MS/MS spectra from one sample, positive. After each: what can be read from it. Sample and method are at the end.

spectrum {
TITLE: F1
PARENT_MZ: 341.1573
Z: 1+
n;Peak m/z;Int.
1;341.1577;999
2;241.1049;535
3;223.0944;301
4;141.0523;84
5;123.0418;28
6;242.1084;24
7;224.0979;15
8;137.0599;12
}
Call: Ion C15H26NaO7+, likely [M+Na]+ of C15H26O7; structure open. (p = 0.97). It comes off at 3.0 min.
Assigned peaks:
  123.0418 = C5H8NaO2+
  141.0523 = C5H10NaO3+
  223.0944 = C10H16NaO4+
  241.1049 = C10H18NaO5+
  341.1577 = C15H26NaO7+ (precursor)

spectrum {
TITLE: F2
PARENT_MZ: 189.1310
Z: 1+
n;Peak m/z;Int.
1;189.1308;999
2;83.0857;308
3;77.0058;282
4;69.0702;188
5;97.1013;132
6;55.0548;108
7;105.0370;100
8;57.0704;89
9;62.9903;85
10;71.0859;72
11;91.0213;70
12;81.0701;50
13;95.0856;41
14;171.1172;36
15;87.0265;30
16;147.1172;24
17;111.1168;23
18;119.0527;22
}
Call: Ion C10H21OS+, likely [M+H]+ of C10H20OS; structure open. (p = 0.90). It comes off at 3.0 min.
Assigned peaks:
  55.0548 = C4H7+
  57.0704 = C4H9+
  62.9903 = CH3OS+
  69.0702 = C5H9+
  71.0859 = C5H11+
  77.0058 = C2H5OS+
  81.0701 = C6H9+
  83.0857 = C6H11+
  87.0265 = C4H7S+
  91.0213 = C3H7OS+
  95.0856 = C7H11+
  97.1013 = C7H13+
  105.0370 = C4H9OS+
  111.1168 = C8H15+
  119.0527 = C5H11OS+
  189.1308 = C10H21OS+ (precursor)

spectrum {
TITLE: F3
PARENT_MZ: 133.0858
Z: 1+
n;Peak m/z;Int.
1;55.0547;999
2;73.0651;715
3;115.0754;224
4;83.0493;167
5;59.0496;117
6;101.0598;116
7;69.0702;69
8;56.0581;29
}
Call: Composition C6H13O3+; not identified further. (p = 1.00). It comes off at 3.0 min.
Assigned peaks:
  55.0547 = C4H7+
  59.0496 = C3H7O+
  69.0702 = C5H9+
  73.0651 = C4H9O+
  83.0493 = C5H7O+
  101.0598 = C5H9O2+
  115.0754 = C6H11O2+

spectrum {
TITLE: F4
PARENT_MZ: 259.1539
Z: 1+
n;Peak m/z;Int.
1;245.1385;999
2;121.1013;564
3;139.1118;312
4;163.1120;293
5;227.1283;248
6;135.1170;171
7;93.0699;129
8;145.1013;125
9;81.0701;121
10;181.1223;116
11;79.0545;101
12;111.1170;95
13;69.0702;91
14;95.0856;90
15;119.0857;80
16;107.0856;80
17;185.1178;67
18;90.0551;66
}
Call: Ion C13H23O5+, likely [M+H]+ of C13H22O5; structure open. (p = 0.96). It comes off at 3.0 min.
Assigned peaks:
  69.0702 = C5H9+
  79.0545 = C6H7+
  81.0701 = C6H9+
  93.0699 = C7H9+
  95.0856 = C7H11+
  107.0856 = C8H11+
  111.1170 = C8H15+
  119.0857 = C9H11+
  121.1013 = C9H13+
  135.1170 = C10H15+
  139.1118 = C9H15O+
  145.1013 = C11H13+
  163.1120 = C11H15O+
  181.1223 = C11H17O2+
  185.1178 = C10H17O3+
  227.1283 = C12H19O4+
  245.1385 = C12H21O5+

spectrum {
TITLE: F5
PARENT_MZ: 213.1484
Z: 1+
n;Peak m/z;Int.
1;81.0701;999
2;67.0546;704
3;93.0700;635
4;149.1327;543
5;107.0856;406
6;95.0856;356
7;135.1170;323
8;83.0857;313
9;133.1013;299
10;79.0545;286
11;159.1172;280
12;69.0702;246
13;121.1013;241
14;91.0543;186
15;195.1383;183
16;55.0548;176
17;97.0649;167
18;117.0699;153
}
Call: Composition C12H21O3+; not identified further. (p = 1.00). It comes off at 2.9 min.
Assigned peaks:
  55.0548 = C4H7+
  67.0546 = C5H7+
  69.0702 = C5H9+
  79.0545 = C6H7+
  81.0701 = C6H9+
  83.0857 = C6H11+
  91.0543 = C7H7+
  93.0700 = C7H9+
  95.0856 = C7H11+
  97.0649 = C6H9O+
  107.0856 = C8H11+
  117.0699 = C9H9+
  121.1013 = C9H13+
  133.1013 = C10H13+
  135.1170 = C10H15+
  149.1327 = C11H17+
  159.1172 = C12H15+
  195.1383 = C12H19O2+

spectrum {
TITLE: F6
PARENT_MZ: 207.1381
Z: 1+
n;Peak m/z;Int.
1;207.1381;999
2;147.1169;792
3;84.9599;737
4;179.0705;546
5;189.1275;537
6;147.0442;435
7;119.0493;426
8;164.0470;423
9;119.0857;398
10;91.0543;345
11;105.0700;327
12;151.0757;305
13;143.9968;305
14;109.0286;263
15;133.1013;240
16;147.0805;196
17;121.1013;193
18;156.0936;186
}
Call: Composition C13H19O2+; not identified further. (p = 0.99). It comes off at 3.0 min.
Assigned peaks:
  91.0543 = C7H7+
  105.0700 = C8H9+
  109.0286 = C6H5O2+
  119.0493 = C8H7O+
  119.0857 = C9H11+
  121.1013 = C9H13+
  133.1013 = C10H13+
  147.0805 = C10H11O+
  147.1169 = C11H15+
  151.0757 = C9H11O2+
  156.0936 = C12H12+•
  189.1275 = C13H17O+
  207.1381 = C13H19O2+ (precursor)
Candidates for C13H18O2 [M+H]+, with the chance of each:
  CC1=CCC2(O1)C(C)=CC(=O)CC2(C)C (0.13)
  CC1=CC2=CCC(C)(C)C2(O)CC(=O)C1 (0.06)
  4a-hydroxy-4,4,7-trimethyl-5,6-dihydro-3H-naphthalen-2-one, CC1=CC2=CC(=O)CC(C)(C)C2(O)CC1 (0.04)
  other (0.77)

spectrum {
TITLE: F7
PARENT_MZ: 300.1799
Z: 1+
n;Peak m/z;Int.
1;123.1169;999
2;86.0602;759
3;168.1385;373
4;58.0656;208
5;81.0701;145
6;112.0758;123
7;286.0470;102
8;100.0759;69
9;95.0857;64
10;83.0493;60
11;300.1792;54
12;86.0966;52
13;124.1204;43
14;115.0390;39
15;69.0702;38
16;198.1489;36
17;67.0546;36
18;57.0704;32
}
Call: Composition C15H26NO5+; not identified further. (p = 1.00). It comes off at 3.0 min.
Assigned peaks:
  58.0656 = C3H8N+
  81.0701 = C6H9+
  83.0493 = C5H7O+
  86.0602 = C4H8NO+
  86.0966 = C5H12N+
  95.0857 = C7H11+
  100.0759 = C5H10NO+
  112.0758 = C6H10NO+
  123.1169 = C9H15+
  168.1385 = C10H18NO+
  300.1792 = C15H26NO5+ (precursor)

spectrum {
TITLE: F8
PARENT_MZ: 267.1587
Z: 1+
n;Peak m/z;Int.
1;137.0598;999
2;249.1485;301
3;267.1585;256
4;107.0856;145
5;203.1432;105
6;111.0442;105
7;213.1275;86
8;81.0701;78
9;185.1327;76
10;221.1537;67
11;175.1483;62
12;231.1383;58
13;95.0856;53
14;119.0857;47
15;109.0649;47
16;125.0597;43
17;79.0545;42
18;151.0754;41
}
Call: Composition C15H23O4+; not identified further. (p = 1.00). It comes off at 3.0 min.
Assigned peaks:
  79.0545 = C6H7+
  81.0701 = C6H9+
  95.0856 = C7H11+
  107.0856 = C8H11+
  109.0649 = C7H9O+
  111.0442 = C6H7O2+
  119.0857 = C9H11+
  125.0597 = C7H9O2+
  137.0598 = C8H9O2+
  151.0754 = C9H11O2+
  175.1483 = C13H19+
  185.1327 = C14H17+
  203.1432 = C14H19O+
  213.1275 = C15H17O+
  221.1537 = C14H21O2+
  231.1383 = C15H19O2+
  249.1485 = C15H21O3+
  267.1585 = C15H23O4+ (precursor)

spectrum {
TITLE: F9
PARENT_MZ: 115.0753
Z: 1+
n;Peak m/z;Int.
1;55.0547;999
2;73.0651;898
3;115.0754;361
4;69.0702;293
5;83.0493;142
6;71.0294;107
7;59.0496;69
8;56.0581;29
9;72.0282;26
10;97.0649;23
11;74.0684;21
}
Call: Composition C6H11O2+; not identified further. (p = 1.00). It comes off at 3.0 min.
Assigned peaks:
  55.0547 = C4H7+
  59.0496 = C3H7O+
  69.0702 = C5H9+
  73.0651 = C4H9O+
  83.0493 = C5H7O+
  115.0754 = C6H11O2+ (precursor)

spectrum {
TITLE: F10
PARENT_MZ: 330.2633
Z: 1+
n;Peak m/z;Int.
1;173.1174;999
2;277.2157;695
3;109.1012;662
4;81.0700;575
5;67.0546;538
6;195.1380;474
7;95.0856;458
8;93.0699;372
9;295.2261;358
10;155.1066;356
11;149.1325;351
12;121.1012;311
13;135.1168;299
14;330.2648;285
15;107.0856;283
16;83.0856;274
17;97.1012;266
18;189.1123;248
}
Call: Ion C18H36NO4+, likely [M+NH4]+ of C18H32O4; structure open. (p = 0.97). It comes off at 3.1 min.
Assigned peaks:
  67.0546 = C5H7+
  81.0700 = C6H9+
  83.0856 = C6H11+
  93.0699 = C7H9+
  95.0856 = C7H11+
  97.1012 = C7H13+
  107.0856 = C8H11+
  109.1012 = C8H13+
  121.1012 = C9H13+
  135.1168 = C10H15+
  149.1325 = C11H17+
  155.1066 = C9H15O2+
  173.1174 = C9H17O3+
  189.1123 = C9H17O4+
  277.2157 = C18H29O2+
  295.2261 = C18H31O3+
  330.2648 = C18H36NO4+ (precursor)

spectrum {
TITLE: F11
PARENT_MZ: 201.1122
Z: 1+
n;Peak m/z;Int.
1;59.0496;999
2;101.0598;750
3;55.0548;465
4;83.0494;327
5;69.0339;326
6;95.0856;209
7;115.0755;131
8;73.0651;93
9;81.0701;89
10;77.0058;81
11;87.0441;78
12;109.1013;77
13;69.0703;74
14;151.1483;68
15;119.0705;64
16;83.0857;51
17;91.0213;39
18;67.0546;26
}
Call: Composition C10H17O4+; not identified further. (p = 1.00). It comes off at 3.0 min.
Assigned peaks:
  55.0548 = C4H7+
  59.0496 = C3H7O+
  69.0339 = C4H5O+
  69.0703 = C5H9+
  73.0651 = C4H9O+
  81.0701 = C6H9+
  83.0494 = C5H7O+
  83.0857 = C6H11+
  87.0441 = C4H7O2+
  95.0856 = C7H11+
  101.0598 = C5H9O2+
  109.1013 = C8H13+
  115.0755 = C6H11O2+
  119.0705 = C5H11O3+

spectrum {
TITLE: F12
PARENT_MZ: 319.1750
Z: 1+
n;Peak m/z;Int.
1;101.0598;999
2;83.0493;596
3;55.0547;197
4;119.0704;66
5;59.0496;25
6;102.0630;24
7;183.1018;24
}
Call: Ion C15H27O7+, likely [M+H]+ of C15H26O7; structure open. (p = 0.96). It comes off at 3.0 min.
Assigned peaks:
  55.0547 = C4H7+
  83.0493 = C5H7O+
  101.0598 = C5H9O2+
  119.0704 = C5H11O3+

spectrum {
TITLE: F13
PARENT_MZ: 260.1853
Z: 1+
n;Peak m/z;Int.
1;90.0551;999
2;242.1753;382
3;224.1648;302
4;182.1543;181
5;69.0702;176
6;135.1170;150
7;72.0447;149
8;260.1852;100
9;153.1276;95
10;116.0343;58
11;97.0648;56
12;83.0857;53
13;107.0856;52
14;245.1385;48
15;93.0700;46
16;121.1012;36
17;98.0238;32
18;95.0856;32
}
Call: Composition C13H26NO4+; not identified further. Class: Carboxylic acids and derivatives. (p = 1.00). It comes off at 2.9 min.
Assigned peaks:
  69.0702 = C5H9+
  72.0447 = C3H6NO+
  83.0857 = C6H11+
  90.0551 = C3H8NO2+
  93.0700 = C7H9+
  97.0648 = C6H9O+
  107.0856 = C8H11+
  116.0343 = C4H6NO3+
  135.1170 = C10H15+
  153.1276 = C10H17O+
  182.1543 = C11H20NO+
  224.1648 = C13H22NO2+
  242.1753 = C13H24NO3+
  260.1852 = C13H26NO4+ (precursor)

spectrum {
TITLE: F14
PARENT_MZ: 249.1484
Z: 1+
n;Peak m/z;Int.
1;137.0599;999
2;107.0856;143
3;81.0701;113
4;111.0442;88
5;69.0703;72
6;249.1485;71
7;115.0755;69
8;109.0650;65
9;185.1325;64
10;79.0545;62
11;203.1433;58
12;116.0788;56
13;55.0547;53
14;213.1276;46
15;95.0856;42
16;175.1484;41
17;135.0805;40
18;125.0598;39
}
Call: Composition C15H21O3+; not identified further. (p = 1.00). It comes off at 3.0 min.
Assigned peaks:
  55.0547 = C4H7+
  69.0703 = C5H9+
  79.0545 = C6H7+
  81.0701 = C6H9+
  95.0856 = C7H11+
  107.0856 = C8H11+
  109.0650 = C7H9O+
  111.0442 = C6H7O2+
  115.0755 = C6H11O2+
  135.0805 = C9H11O+
  137.0599 = C8H9O2+
  175.1484 = C13H19+
  185.1325 = C14H17+
  203.1433 = C14H19O+
  213.1276 = C15H17O+
  249.1485 = C15H21O3+ (precursor)

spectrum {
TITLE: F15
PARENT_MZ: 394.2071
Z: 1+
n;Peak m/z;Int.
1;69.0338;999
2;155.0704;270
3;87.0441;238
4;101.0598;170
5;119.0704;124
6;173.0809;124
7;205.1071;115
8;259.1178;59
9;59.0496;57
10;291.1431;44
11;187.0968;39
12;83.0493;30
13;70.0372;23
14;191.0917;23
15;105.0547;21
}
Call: Ion C17H32NO9+, likely [M+NH4]+ of C17H28O9; structure open. Class: Carboxylic acids and derivatives. (p = 0.97). It comes off at 3.1 min.
Assigned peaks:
  59.0496 = C3H7O+
  69.0338 = C4H5O+
  87.0441 = C4H7O2+
  101.0598 = C5H9O2+
  119.0704 = C5H11O3+
  155.0704 = C8H11O3+
  173.0809 = C8H13O4+
  205.1071 = C9H17O5+
  259.1178 = C12H19O6+
  291.1431 = C13H23O7+
Candidates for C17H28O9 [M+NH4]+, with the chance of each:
  COC(=O)CC(C)OC(=O)CC(C)OC(=O)CC(C)OC(=O)CC(C)O (in silico) (0.18)
  other (0.82)

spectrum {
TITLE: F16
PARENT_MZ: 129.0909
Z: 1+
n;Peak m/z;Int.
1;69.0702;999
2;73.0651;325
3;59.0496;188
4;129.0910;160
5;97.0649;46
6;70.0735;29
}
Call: Ion C7H13O2+, likely [M+H]+ of C7H12O2; structure open. (p = 0.93). It comes off at 3.1 min.
Assigned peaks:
  59.0496 = C3H7O+
  69.0702 = C5H9+
  73.0651 = C4H9O+
  97.0649 = C6H9O+
  129.0910 = C7H13O2+ (precursor)

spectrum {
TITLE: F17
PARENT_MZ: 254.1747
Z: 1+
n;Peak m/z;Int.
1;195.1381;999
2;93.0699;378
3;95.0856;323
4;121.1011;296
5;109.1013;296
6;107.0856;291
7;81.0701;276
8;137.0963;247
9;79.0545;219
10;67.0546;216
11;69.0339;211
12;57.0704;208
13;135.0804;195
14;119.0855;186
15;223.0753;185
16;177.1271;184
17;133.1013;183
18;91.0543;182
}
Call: Composition C14H24NO3+; not identified further. (p = 0.98). It comes off at 3.0 min.
Assigned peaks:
  57.0704 = C4H9+
  67.0546 = C5H7+
  69.0339 = C4H5O+
  79.0545 = C6H7+
  81.0701 = C6H9+
  91.0543 = C7H7+
  93.0699 = C7H9+
  95.0856 = C7H11+
  107.0856 = C8H11+
  109.1013 = C8H13+
  119.0855 = C9H11+
  121.1011 = C9H13+
  133.1013 = C10H13+
  135.0804 = C9H11O+
  137.0963 = C9H13O+
  177.1271 = C12H17O+
  195.1381 = C12H19O2+

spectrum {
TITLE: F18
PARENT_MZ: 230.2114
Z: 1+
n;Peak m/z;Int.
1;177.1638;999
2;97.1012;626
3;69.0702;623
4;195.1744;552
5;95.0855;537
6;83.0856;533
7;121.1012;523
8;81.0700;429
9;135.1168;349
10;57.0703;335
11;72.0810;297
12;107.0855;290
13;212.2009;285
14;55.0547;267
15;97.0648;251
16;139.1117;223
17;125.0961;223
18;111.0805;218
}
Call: Composition C13H28NO2+; not identified further. Class: Fatty Acyls. (p = 0.99). It comes off at 3.1 min.
Assigned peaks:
  55.0547 = C4H7+
  57.0703 = C4H9+
  69.0702 = C5H9+
  72.0810 = C4H10N+
  81.0700 = C6H9+
  83.0856 = C6H11+
  95.0855 = C7H11+
  97.0648 = C6H9O+
  97.1012 = C7H13+
  107.0855 = C8H11+
  111.0805 = C7H11O+
  121.1012 = C9H13+
  125.0961 = C8H13O+
  135.1168 = C10H15+
  177.1638 = C13H21+
  195.1744 = C13H23O+
  212.2009 = C13H26NO+

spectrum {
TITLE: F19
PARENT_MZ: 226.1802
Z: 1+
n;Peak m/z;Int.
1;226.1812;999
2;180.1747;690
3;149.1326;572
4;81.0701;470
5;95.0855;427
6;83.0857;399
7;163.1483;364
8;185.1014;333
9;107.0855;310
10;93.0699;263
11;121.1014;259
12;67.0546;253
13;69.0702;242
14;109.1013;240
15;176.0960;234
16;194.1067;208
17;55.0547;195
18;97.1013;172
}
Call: Composition C13H24NO2+; not identified further. (p = 0.98). It comes off at 3.0 min.
Assigned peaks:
  55.0547 = C4H7+
  67.0546 = C5H7+
  69.0702 = C5H9+
  81.0701 = C6H9+
  83.0857 = C6H11+
  93.0699 = C7H9+
  95.0855 = C7H11+
  97.1013 = C7H13+
  107.0855 = C8H11+
  109.1013 = C8H13+
  121.1014 = C9H13+
  149.1326 = C11H17+
  163.1483 = C12H19+
  180.1747 = C12H22N+
  226.1812 = C13H24NO2+ (precursor)

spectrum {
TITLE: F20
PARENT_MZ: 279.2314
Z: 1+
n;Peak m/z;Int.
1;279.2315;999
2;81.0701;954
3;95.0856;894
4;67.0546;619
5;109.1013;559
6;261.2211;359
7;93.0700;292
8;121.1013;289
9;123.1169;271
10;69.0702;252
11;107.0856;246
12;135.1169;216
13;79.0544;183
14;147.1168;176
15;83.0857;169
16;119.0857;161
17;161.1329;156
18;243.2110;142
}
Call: Composition C18H31O2+; not identified further. Class: Fatty Acyls. (p = 1.00). It comes off at 3.0 min.
Assigned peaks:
  67.0546 = C5H7+
  69.0702 = C5H9+
  79.0544 = C6H7+
  81.0701 = C6H9+
  83.0857 = C6H11+
  93.0700 = C7H9+
  95.0856 = C7H11+
  107.0856 = C8H11+
  109.1013 = C8H13+
  119.0857 = C9H11+
  121.1013 = C9H13+
  123.1169 = C9H15+
  135.1169 = C10H15+
  147.1168 = C11H15+
  161.1329 = C12H17+
  243.2110 = C18H27+
  261.2211 = C18H29O+
  279.2315 = C18H31O2+ (precursor)

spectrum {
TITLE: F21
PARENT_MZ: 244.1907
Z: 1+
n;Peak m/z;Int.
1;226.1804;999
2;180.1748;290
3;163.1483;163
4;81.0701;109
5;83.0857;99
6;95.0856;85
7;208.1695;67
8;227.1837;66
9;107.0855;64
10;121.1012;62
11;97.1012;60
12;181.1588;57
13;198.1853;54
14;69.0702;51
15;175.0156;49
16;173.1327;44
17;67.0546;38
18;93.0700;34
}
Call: Ion C13H26NO3+, likely [M+H]+ of C13H25NO3; structure open. Class: Fatty Acyls. (p = 0.98). It comes off at 3.0 min.
Assigned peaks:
  69.0702 = C5H9+
  81.0701 = C6H9+
  83.0857 = C6H11+
  95.0856 = C7H11+
  97.1012 = C7H13+
  107.0855 = C8H11+
  121.1012 = C9H13+
  163.1483 = C12H19+
  173.1327 = C13H17+
  180.1748 = C12H22N+
  181.1588 = C12H21O+
  198.1853 = C12H24NO+
  208.1695 = C13H22NO+
  226.1804 = C13H24NO2+
Candidates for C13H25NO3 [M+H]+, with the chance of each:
  13-amino-13-oxotridecanoic acid, NC(=O)CCCCCCCCCCCC(=O)O (in silico) (0.21)
  other (0.79)

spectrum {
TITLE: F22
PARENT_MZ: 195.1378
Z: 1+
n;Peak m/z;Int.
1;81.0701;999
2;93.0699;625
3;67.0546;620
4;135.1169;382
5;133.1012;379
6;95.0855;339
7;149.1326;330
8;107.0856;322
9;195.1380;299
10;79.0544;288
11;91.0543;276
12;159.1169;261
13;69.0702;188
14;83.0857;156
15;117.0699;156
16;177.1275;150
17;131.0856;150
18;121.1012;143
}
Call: Composition C12H19O2+; not identified further. (p = 1.00). It comes off at 3.1 min.
Assigned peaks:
  67.0546 = C5H7+
  69.0702 = C5H9+
  79.0544 = C6H7+
  81.0701 = C6H9+
  83.0857 = C6H11+
  91.0543 = C7H7+
  93.0699 = C7H9+
  95.0855 = C7H11+
  107.0856 = C8H11+
  117.0699 = C9H9+
  121.1012 = C9H13+
  131.0856 = C10H11+
  133.1012 = C10H13+
  135.1169 = C10H15+
  149.1326 = C11H17+
  159.1169 = C12H15+
  177.1275 = C12H17O+
  195.1380 = C12H19O2+ (precursor)

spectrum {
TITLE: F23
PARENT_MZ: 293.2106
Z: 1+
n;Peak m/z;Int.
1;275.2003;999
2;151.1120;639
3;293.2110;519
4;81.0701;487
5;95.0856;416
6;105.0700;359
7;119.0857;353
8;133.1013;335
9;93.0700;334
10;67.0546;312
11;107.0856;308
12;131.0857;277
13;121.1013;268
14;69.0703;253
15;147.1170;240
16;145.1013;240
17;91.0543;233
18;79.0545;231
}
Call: Composition C18H29O3+; not identified further. Class: Fatty Acyls. (p = 1.00). It comes off at 3.0 min.
Assigned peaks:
  67.0546 = C5H7+
  69.0703 = C5H9+
  79.0545 = C6H7+
  81.0701 = C6H9+
  91.0543 = C7H7+
  93.0700 = C7H9+
  95.0856 = C7H11+
  105.0700 = C8H9+
  107.0856 = C8H11+
  119.0857 = C9H11+
  121.1013 = C9H13+
  131.0857 = C10H11+
  133.1013 = C10H13+
  145.1013 = C11H13+
  147.1170 = C11H15+
  151.1120 = C10H15O+
  275.2003 = C18H27O2+
  293.2110 = C18H29O3+ (precursor)

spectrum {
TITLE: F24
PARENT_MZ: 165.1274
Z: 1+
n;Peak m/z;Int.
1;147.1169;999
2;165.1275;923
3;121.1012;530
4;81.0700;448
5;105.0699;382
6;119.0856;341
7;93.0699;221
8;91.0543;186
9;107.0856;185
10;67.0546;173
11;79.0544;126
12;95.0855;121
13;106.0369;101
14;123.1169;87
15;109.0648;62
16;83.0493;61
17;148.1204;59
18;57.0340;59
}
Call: Composition C11H17O+; not identified further. Class: Organooxygen compounds. (p = 1.00). It comes off at 3.1 min.
Assigned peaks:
  57.0340 = C3H5O+
  67.0546 = C5H7+
  79.0544 = C6H7+
  81.0700 = C6H9+
  83.0493 = C5H7O+
  91.0543 = C7H7+
  93.0699 = C7H9+
  95.0855 = C7H11+
  105.0699 = C8H9+
  107.0856 = C8H11+
  109.0648 = C7H9O+
  119.0856 = C9H11+
  121.1012 = C9H13+
  123.1169 = C9H15+
  147.1169 = C11H15+
  165.1275 = C11H17O+ (precursor)

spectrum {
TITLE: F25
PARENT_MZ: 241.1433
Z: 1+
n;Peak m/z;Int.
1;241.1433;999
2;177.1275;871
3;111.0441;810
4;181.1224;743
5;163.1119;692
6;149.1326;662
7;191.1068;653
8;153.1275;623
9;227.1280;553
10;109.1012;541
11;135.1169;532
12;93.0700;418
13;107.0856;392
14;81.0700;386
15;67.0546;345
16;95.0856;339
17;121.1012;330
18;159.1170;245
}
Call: Composition C13H21O4+; not identified further. (p = 0.99). It comes off at 3.1 min.
Assigned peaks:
  67.0546 = C5H7+
  81.0700 = C6H9+
  93.0700 = C7H9+
  95.0856 = C7H11+
  107.0856 = C8H11+
  109.1012 = C8H13+
  111.0441 = C6H7O2+
  121.1012 = C9H13+
  135.1169 = C10H15+
  149.1326 = C11H17+
  153.1275 = C10H17O+
  159.1170 = C12H15+
  163.1119 = C11H15O+
  177.1275 = C12H17O+
  181.1224 = C11H17O2+
  191.1068 = C12H15O2+
  227.1280 = C12H19O4+
  241.1433 = C13H21O4+ (precursor)
Candidates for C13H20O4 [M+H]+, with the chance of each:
  methyl 7-(3-hydroxy-5-oxocyclopenten-1-yl)heptanoate, COC(=O)CCCCCCC1=CC(O)CC1=O (0.09)
  methyl 7-(2,5-dioxocyclopentyl)heptanoate, COC(=O)CCCCCCC1C(=O)CCC1=O (0.09)
  methyl 7-(2-methyl-5-oxo-2H-furan-4-yl)heptanoate, COC(=O)CCCCCCC1=CC(C)OC1=O (0.04)
  methyl 7-(4-hydroxy-5-oxocyclopenten-1-yl)heptanoate, COC(=O)CCCCCCC1=CCC(O)C1=O (0.04)
  other (0.74)

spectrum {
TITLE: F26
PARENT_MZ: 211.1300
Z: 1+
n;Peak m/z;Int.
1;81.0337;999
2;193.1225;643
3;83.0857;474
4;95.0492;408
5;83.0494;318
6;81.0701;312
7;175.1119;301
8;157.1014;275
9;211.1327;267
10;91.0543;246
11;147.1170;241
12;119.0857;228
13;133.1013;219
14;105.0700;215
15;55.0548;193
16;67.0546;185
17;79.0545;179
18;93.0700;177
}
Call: Composition C12H19O3+; not identified further. (p = 0.92). It comes off at 3.0 min.
Assigned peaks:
  55.0548 = C4H7+
  67.0546 = C5H7+
  79.0545 = C6H7+
  81.0337 = C5H5O+
  81.0701 = C6H9+
  83.0494 = C5H7O+
  83.0857 = C6H11+
  91.0543 = C7H7+
  93.0700 = C7H9+
  95.0492 = C6H7O+
  105.0700 = C8H9+
  119.0857 = C9H11+
  133.1013 = C10H13+
  147.1170 = C11H15+
  157.1014 = C12H13+
  175.1119 = C12H15O+
  193.1225 = C12H17O2+
  211.1327 = C12H19O3+ (precursor)

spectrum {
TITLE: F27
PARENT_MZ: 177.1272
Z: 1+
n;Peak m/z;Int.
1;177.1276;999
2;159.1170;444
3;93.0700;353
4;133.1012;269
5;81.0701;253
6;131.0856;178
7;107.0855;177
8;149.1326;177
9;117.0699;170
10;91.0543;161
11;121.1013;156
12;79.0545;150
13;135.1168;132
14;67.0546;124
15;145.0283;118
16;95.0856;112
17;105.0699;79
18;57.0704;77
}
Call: Composition C12H17O+; not identified further. (p = 1.00) Co-elutes with F25, which gives this ion as a fragment: possibly formed in the source. It comes off at 3.1 min.
Assigned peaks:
  57.0704 = C4H9+
  67.0546 = C5H7+
  79.0545 = C6H7+
  81.0701 = C6H9+
  91.0543 = C7H7+
  93.0700 = C7H9+
  95.0856 = C7H11+
  105.0699 = C8H9+
  107.0855 = C8H11+
  117.0699 = C9H9+
  121.1013 = C9H13+
  131.0856 = C10H11+
  133.1012 = C10H13+
  135.1168 = C10H15+
  149.1326 = C11H17+
  159.1170 = C12H15+
  177.1276 = C12H17O+ (precursor)

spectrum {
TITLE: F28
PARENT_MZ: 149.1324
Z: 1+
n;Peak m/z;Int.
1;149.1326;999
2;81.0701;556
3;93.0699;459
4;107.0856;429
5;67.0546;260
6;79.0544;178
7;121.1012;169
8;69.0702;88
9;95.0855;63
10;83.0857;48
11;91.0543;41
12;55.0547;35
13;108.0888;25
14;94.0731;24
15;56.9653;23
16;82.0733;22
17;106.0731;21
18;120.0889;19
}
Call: Composition C11H17+; not identified further. (p = 1.00). It comes off at 3.1 min.
Assigned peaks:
  55.0547 = C4H7+
  67.0546 = C5H7+
  69.0702 = C5H9+
  79.0544 = C6H7+
  81.0701 = C6H9+
  83.0857 = C6H11+
  91.0543 = C7H7+
  93.0699 = C7H9+
  95.0855 = C7H11+
  107.0856 = C8H11+
  121.1012 = C9H13+
  149.1326 = C11H17+ (precursor)

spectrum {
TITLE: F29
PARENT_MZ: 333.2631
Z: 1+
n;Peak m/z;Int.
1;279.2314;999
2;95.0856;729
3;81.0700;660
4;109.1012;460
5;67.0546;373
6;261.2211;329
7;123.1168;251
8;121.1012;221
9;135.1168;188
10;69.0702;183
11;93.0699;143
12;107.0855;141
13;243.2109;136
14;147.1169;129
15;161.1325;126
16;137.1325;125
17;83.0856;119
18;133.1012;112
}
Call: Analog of 13,14-dihydro Prostaglandin F1-alpha (CCCCCC(O)CCC1C(O)CC(O)C1CCCCCCC(=O)O); mass difference -26.0157, -C2H2. So [M+H]+ of C18H36O5. Reads as C2H2 fewer. The formula is firmer than the structure. It comes off at 3.0 min.
Assigned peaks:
  67.0546 = C5H7+
  69.0702 = C5H9+
  81.0700 = C6H9+
  83.0856 = C6H11+
  93.0699 = C7H9+
  95.0856 = C7H11+
  107.0855 = C8H11+
  109.1012 = C8H13+
  121.1012 = C9H13+
  123.1168 = C9H15+
  133.1012 = C10H13+
  135.1168 = C10H15+
  137.1325 = C10H17+
  147.1169 = C11H15+
  161.1325 = C12H17+
  243.2109 = C18H27+
  261.2211 = C18H29O+
  279.2314 = C18H31O2+

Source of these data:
Source given for the study: environmental samples
Mass spectrometer: Q Exactive
Preparation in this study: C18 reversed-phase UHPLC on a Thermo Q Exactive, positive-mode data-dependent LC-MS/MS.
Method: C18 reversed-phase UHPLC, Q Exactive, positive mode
Project: EMP 500 Metabolomics
